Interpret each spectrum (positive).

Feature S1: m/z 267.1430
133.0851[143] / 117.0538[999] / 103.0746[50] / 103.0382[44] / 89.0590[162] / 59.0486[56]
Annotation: Ion formula C11H23O7+; adduct and structure open. Confidence 1.00. Retention 3.0 min.
Peaks: 59.0486 C3H7O+; 89.0590 C4H9O2+; 103.0382 C4H7O3+; 103.0746 C5H11O2+; 117.0538 C5H9O3+; 133.0851 C6H13O3+

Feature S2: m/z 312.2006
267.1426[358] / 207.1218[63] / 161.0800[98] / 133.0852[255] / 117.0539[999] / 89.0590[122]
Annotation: C13H30NO7+; most likely C13H26O7 as [M+NH4]+. No structure assigned. Confidence 0.92. Retention 3.0 min.
Peaks: 89.0590 C4H9O2+; 117.0539 C5H9O3+; 133.0852 C6H13O3+; 161.0800 C7H13O4+; 207.1218 C9H19O5+; 267.1426 C11H23O7+
Candidates for C13H26O7 [M+NH4]+, with the chance of each: 0.08 CCOCCOCCOCCOCCOCC(=O)OC; 0.07 CCOC(=O)CCOCCOCCOCCOCCO; 0.85 none of these

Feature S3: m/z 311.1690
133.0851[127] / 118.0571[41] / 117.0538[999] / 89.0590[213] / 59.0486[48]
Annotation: Ion formula C13H27O8+; adduct and structure open. Confidence 1.00. Retention 3.4 min.
Peaks: 59.0486 C3H7O+; 89.0590 C4H9O2+; 117.0538 C5H9O3+; 133.0851 C6H13O3+

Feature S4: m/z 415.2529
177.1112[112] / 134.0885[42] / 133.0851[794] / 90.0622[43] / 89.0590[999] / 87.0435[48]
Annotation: [M+H]+ of C18H38O10. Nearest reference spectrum Nonaethylene glycol, OCCOCCOCCOCCOCCOCCOCCOCCOCCO; the fit is partial, so an isomer is as likely. Retention 3.5 min.
Peaks: 87.0435 C4H7O2+; 89.0590 C4H9O2+; 133.0851 C6H13O3+; 177.1112 C8H17O4+

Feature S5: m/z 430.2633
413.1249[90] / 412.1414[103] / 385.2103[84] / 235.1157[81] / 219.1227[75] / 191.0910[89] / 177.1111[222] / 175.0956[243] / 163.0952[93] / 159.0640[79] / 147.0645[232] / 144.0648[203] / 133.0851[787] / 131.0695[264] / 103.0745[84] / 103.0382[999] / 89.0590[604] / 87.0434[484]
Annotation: Ion formula C18H40NO10+; adduct and structure open. Confidence 0.97. Retention 3.3 min.
Peaks: 87.0434 C4H7O2+; 89.0590 C4H9O2+; 103.0382 C4H7O3+; 103.0745 C5H11O2+; 131.0695 C6H11O3+; 133.0851 C6H13O3+; 147.0645 C6H11O4+; 159.0640 C7H11O4+; 163.0952 C7H15O4+; 175.0956 C8H15O4+; 177.1111 C8H17O4+; 191.0910 C8H15O5+; 235.1157 C10H19O6+

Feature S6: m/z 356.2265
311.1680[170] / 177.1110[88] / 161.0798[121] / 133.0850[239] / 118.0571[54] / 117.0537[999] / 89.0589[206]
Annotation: C15H34NO8+; most likely C15H30O8 as [M+NH4]+. No structure assigned. Confidence 0.96. Retention 3.4 min.
Peaks: 89.0589 C4H9O2+; 117.0537 C5H9O3+; 133.0850 C6H13O3+; 161.0798 C7H13O4+; 177.1110 C8H17O4+; 311.1680 C13H27O8+
Candidates for C15H30O8 [M+NH4]+, with the chance of each: 0.30 CCOCCOCCOCCOCCOCCOCC(=O)OC; 0.04 CCOC(=O)CCOCCOCCOCCOCCOCCO; 0.66 none of these

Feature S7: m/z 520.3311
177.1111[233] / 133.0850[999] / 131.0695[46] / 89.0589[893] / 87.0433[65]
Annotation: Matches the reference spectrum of undecaethylene glycol. Formula C22H46O12, ion [M+NH4]+, structure OCCOCCOCCOCCOCCOCCOCCOCCOCCOCCOCCO. Retention 3.8 min.
Peaks: 87.0433 C4H7O2+; 89.0589 C4H9O2+ (*CCOCCO); 131.0695 C6H11O3+; 133.0850 C6H13O3+ (*CCOCCOCCO); 177.1111 C8H17O4+ (*CCOCCOCCOCCO)

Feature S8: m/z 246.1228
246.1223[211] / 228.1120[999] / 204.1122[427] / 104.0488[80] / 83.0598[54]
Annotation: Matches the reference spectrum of 4-Acetamidoantipyrine. Formula C13H15N3O2, ion [M+H]+, structure CC(=O)Nc1c(C)n(C)n(-c2ccccc2)c1=O. Retention 3.0 min.
Peaks: 83.0598 C4H7N2+; 104.0488 C7H6N+; 204.1122 C11H14N3O+; 228.1120 C13H14N3O+; 246.1223 precursor

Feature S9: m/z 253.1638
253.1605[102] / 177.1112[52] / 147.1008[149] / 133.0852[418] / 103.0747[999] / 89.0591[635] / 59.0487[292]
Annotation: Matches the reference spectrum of 2,5,8,11,14-Pentaoxahexadecan-16-ol. Formula C11H24O6, ion [M+H]+, structure COCCOCCOCCOCCOCCO. Isomers are not excluded. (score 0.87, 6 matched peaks). Retention 3.0 min.
Peaks: 59.0487 C3H7O+; 89.0591 C4H9O2+; 103.0747 C5H11O2+ (*CCOCCOC); 133.0852 C6H13O3+; 147.1008 C7H15O3+ (*CCOCCOCCOC); 177.1112 C8H17O4+; 253.1605 precursor

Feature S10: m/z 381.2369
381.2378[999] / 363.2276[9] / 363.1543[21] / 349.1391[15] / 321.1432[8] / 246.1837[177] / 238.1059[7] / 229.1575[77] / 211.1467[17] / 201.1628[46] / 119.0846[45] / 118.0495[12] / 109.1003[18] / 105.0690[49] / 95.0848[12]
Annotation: Formula C20H32N2O5 ([M+H]+), rings plus double bonds: 6. No structure assigned. Retention 3.2 min.
Peaks: 95.0848 C7H11+; 105.0690 C8H9+; 109.1003 C8H13+; 118.0495 C4H8NO3+; 119.0846 C9H11+; 201.1628 C15H21+; 229.1575 C16H21O+; 238.1059 C12H16NO4+; 246.1837 C16H24NO+; 381.2378 precursor

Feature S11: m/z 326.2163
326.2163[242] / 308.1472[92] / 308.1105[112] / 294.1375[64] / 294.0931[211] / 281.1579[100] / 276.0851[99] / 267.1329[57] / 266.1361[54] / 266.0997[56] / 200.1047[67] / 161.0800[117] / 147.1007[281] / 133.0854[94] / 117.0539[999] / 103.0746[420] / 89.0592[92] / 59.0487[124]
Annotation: C14H32NO7+; most likely C14H28O7 as [M+NH4]+. No structure assigned. Confidence 0.94. Retention 3.9 min.
Peaks: 59.0487 C3H7O+; 89.0592 C4H9O2+; 103.0746 C5H11O2+; 117.0539 C5H9O3+; 133.0854 C6H13O3+; 147.1007 C7H15O3+; 161.0800 C7H13O4+; 281.1579 C12H25O7+; 326.2163 precursor
Candidates for C14H28O7 [M+NH4]+, with the chance of each: 0.12 CCOC(=O)CCOCCOCCOCCOCCOC; 0.88 none of these

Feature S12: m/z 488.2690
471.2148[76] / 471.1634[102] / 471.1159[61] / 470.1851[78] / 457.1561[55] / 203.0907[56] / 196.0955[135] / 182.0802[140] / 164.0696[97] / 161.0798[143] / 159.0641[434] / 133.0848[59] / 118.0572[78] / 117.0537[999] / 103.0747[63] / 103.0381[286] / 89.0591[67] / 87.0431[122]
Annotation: C20H42NO12+; most likely C20H38O12 as [M+NH4]+. No structure assigned. Confidence 0.96. Retention 3.6 min.
Peaks: 87.0431 C4H7O2+; 89.0591 C4H9O2+; 103.0381 C4H7O3+; 103.0747 C5H11O2+; 117.0537 C5H9O3+; 133.0848 C6H13O3+; 159.0641 C7H11O4+; 161.0798 C7H13O4+; 164.0696 C9H10NO2+; 182.0802 C9H12NO3+; 196.0955 C10H14NO3+; 203.0907 C9H15O5+
Candidates for C20H38O12 [M+NH4]+, with the chance of each: 0.31 COC(=O)COCCOCCOCCOCCOCCOCCOCCOCC(=O)OC; 0.19 O=C(O)CCOCCOCCOCCOCCOCCOCCOCCOCCC(=O)O; 0.50 none of these

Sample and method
Source given for the study: environmental samples
MS platform: LTQ Orbitrap Elite
Sample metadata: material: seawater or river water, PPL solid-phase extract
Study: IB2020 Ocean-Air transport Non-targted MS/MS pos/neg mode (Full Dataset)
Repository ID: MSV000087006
